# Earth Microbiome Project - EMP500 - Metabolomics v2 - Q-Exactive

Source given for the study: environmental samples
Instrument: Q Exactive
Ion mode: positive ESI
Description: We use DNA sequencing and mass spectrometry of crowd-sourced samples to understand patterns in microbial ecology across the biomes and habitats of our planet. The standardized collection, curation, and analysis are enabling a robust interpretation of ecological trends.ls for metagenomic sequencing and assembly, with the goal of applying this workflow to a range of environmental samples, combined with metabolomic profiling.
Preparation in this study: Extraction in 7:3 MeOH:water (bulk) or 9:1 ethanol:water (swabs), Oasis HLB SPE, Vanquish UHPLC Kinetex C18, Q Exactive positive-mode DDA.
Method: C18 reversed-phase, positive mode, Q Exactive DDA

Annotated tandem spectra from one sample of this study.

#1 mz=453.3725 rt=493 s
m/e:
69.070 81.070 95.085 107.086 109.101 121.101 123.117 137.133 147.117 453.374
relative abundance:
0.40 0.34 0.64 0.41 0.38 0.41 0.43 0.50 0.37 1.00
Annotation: Composition C31H49O2+; not identified further. Class: Prenol lipids. Confidence 1.00.
Assigned peaks: m/z 453.374 C31H49O2+ (precursor) | m/z 147.117 C11H15+ | m/z 137.133 C10H17+ | m/z 123.117 C9H15+ | m/z 109.101 C8H13+ | m/z 107.086 C8H11+ | m/z 95.085 C7H11+ | m/z 81.070 C6H9+ | m/z 69.070 C5H9+

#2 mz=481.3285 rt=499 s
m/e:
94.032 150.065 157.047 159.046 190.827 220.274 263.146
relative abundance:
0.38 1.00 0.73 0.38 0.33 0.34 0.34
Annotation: No confident match or formula.

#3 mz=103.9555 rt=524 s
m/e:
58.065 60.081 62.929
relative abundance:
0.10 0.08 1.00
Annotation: Unassigned.

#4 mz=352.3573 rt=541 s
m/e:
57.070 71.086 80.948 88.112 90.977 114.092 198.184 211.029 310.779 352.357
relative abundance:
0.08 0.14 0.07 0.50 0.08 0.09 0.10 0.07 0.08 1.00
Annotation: Composition C23H46NO+; not identified further. Confidence 0.98.
Assigned peaks: m/z 352.357 C23H46NO+ (precursor) | m/z 198.184 C12H24NO+ | m/z 114.092 C6H12NO+ | m/z 88.112 C5H14N+ | m/z 71.086 C5H11+ | m/z 57.070 C4H9+
